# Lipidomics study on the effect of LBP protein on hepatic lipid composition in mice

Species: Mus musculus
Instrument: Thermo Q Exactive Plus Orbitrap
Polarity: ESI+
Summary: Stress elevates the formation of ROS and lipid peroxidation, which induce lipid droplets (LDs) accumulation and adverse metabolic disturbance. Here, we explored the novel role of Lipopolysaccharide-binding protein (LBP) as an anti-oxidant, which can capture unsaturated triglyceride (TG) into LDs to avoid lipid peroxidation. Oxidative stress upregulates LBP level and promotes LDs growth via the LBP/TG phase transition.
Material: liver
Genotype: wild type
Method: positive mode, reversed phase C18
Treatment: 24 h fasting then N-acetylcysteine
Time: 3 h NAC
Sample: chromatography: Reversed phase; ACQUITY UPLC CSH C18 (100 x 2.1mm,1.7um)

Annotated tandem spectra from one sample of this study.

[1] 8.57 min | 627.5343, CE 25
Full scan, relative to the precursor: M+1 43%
large [> 25 %]: [95.086 [C7H11+] 341.304 [C21H41O3+] 627.534 [C41H71O4+ (precursor)]]
medium [5–25 %]: [79.055 [C6H7+] 81.070 [C6H9+] 83.086 [C6H11+] 85.102 [C6H13+] 91.055 [C7H7+] 93.070 [C7H9+] 97.102 [C7H13+] 105.070 [C8H9+] 107.086 [C8H11+] 109.101 [C8H13+] 111.117 [C8H15+] 117.070 [C9H9+] 119.086 [C9H11+] 121.101 [C9H13+] 123.117 [C9H15+] 131.085 [C10H11+] 133.101 [C10H13+] 147.117 [C11H15+] 203.179 [C15H23+] 267.268 [C18H35O+] 395.315 [C24H43O4+]]
small [≤ 5 %]: [145.101 [C11H13+] 157.101 [C12H13+] 171.116 [C13H15+] 269.226 [C20H29+]]
Assignment: Composition C41H71O4+; not identified further. Estimated probability 0.96.

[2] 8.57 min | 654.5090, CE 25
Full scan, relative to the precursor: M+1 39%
large [> 25 %]: [309.242 [C19H33O3+]]
medium [5–25 %]: [79.055 [C6H7+] 81.070 [C6H9+] 83.086 [C6H11+] 91.054 [C7H7+] 93.070 [C7H9+] 95.086 [C7H11+] 105.070 [C8H9+] 107.086 [C8H11+] 109.101 [C8H13+] 119.086 [C9H11+] 121.101 [C9H13+] 123.117 [C9H15+] 131.085 [C10H11+] 133.101 [C10H13+] 135.116 [C10H15+] 145.101 [C11H13+] 147.116 [C11H15+] 159.117 [C12H15+] 161.133 [C12H17+] 171.117 [C13H15+] 227.178 293.226 [C22H29+] 311.237 [C22H31O+] 385.272]
small [≤ 5 %]: [149.132 157.101 [C12H13+] 173.133 [C13H17+] 175.148 [C13H19+] 301.208]
Assignment: C41H68NO5+; most likely C41H64O5 as [M+NH4]+. No structure assigned. Estimated probability 0.98.

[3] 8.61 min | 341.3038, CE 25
large [> 25 %]: [341.304 [C21H41O3+ (precursor)]]
medium [5–25 %]: [85.102 [C6H13+] 95.086 [C7H11+]]
small [≤ 5 %]: [81.070 [C6H9+] 83.086 [C6H11+] 89.060 97.102 [C7H13+] 99.117 [C7H15+] 103.075 [C5H11O2+] 109.101 [C8H13+] 111.117 [C8H15+] 123.117 [C9H15+] 125.132 [C9H17+] 137.132 [C10H17+] 267.267 285.277 301.229]
Assignment: [M+H-H2O]+ of MG 18:0, C21H42O4. Estimated probability 0.90.

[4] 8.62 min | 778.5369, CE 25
large [> 25 %]: [623.503]
medium [5–25 %]: [81.070 [C6H9+] 95.086 [C7H11+] 184.073 [C5H15NO4P+]]
small [≤ 5 %]: [91.055 [C7H7+] 93.070 [C7H9+]]
Assignment: Composition C44H77NO8P+; not identified further. Estimated probability 0.97.

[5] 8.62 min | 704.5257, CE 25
large [> 25 %]: [184.073 [C5H15NO4P+]]
medium [5–25 %]: [185.076]
Assignment: C38H75NO8P+; most likely C38H74NO8P as [M+H]+. No structure assigned. Class: Glycerophospholipids. Estimated probability 1.00.

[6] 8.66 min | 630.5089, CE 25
large [> 25 %]: [95.086 [C7H11+] 333.241 335.257 [C21H35O3+] 337.273]
medium [5–25 %]: [79.055 [C6H7+] 81.070 [C6H9+] 83.086 [C6H11+] 85.102 [C6H13+] 91.055 [C7H7+] 93.070 [C7H9+] 105.070 [C8H9+] 107.086 [C8H11+] 109.101 [C8H13+] 119.085 [C9H11+] 121.101 [C9H13+] 123.117 [C9H15+] 131.085 [C10H11+] 133.101 [C10H13+] 135.117 [C10H15+] 145.101 [C11H13+] 147.117 [C11H15+] 149.133 [C11H17+] 159.116 [C12H15+] 161.132 [C12H17+] 163.148 [C12H19+] 171.117 [C13H15+] 173.132 [C13H17+] 175.148 [C13H19+] 241.195 [C18H25+] 259.206 [C18H27O+] 342.307 343.310 344.314 595.471 [C39H63O4+ (loss of H2O + NH3)]]
small [≤ 5 %]: [243.211 [C18H27+] 261.220]
Assignment: [M+NH4]+ of DG 36:6, C39H64O5 (rule-based lipid annotation). Sum composition; the individual chains are not resolved.

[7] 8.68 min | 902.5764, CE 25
large [> 25 %]: [313.273 599.503 [C39H67O4+]]
medium [5–25 %]: [95.086 [C7H11+] 188.091 220.037 [C7H11NO5P+] 603.534 [C39H71O4+]]
small [≤ 5 %]: [81.070 [C6H9+] 203.179 [C15H23+]]
Assignment: C47H85NO13P+; most likely C47H84NO13P as [M+H]+. No structure assigned. Estimated probability 0.93.
Structure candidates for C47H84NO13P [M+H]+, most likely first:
  16% CCCCCC=CCC=CCCCCCCCC(=O)OCC(COP(=O)(O)OCCNCC1(O)OCC(O)C(O)C1O)OC(=O)CCCCCCCC=CCC=CCCCCC (in silico)
  84% none of these

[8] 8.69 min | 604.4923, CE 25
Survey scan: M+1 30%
large [> 25 %]: [337.273]
medium [5–25 %]: [81.070 [C6H9+] 95.086 [C7H11+] 233.189 [C16H25O+] 307.226 569.456 [C37H61O4+ (loss of H2O + NH3)]]
small [≤ 5 %]: [215.179 [C16H23+]]
Assignment: diacylglycerol; DG 16:3_18:2; C37H62O5; [M+NH4]+. Double-bond positions are not determined.

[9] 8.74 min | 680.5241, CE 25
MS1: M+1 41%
large [> 25 %]: [335.257]
medium [5–25 %]: [79.055 [C6H7+] 81.070 [C6H9+] 91.055 [C7H7+] 93.070 [C7H9+] 95.086 [C7H11+] 105.070 [C8H9+] 107.086 [C8H11+] 109.101 [C8H13+] 119.086 [C9H11+] 121.101 [C9H13+] 131.086 [C10H11+] 133.101 [C10H13+] 135.117 [C10H15+] 145.101 [C11H13+] 147.116 [C11H15+] 159.116 [C12H15+] 161.132 [C12H17+] 293.225 311.236 [C22H31O+] 385.273]
small [≤ 5 %]: [123.117 [C9H15+] 149.132 [C11H17+] 171.116 [C13H15+] 173.132 [C13H17+]]
Assignment: Level 3: DG 18:3_22:6 | C43H66O5 | [M+NH4]+.

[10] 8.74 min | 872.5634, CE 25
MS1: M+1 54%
large [> 25 %]: [313.273 599.503 [C39H67O4+]]
medium [5–25 %]: [95.086 [C7H11+] 158.081 [C7H12NO3+] 203.179 [C15H23+] 220.036 [C7H11NO5P+]]
small [≤ 5 %]: [81.070 [C6H9+]]
Assignment: C46H83NO12P+; most likely C46H82NO12P as [M+H]+. No structure assigned. Estimated probability 0.93.

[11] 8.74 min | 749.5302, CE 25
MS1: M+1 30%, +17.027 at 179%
large [> 25 %]: [577.518 [C37H69O4+]]
medium [5–25 %]: [81.070 [C6H9+] 83.086 [C6H11+] 95.086 [C7H11+] 109.101 [C8H13+] 265.252 [C18H33O+] 339.289 [C21H39O3+]]
small [≤ 5 %]: [97.101 [C7H13+] 239.237 [C16H31O+]]
Assignment: C40H78O10P+; most likely C40H77O10P as [M+H]+. No structure assigned. Class: Glycerophospholipids. Estimated probability 0.96.

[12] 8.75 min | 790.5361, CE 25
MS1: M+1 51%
large [> 25 %]: [649.518]
medium [5–25 %]: [81.070 [C6H9+] 95.086 [C7H11+]]
small [≤ 5 %]: [91.055 [C7H7+] 93.070 [C7H9+]]
Assignment: Fragments are those of a phosphatidylethanolamine. Mass fits PE 40:7, C45H76NO8P, as [M+H]+. Only the total of carbons and double bonds is known.
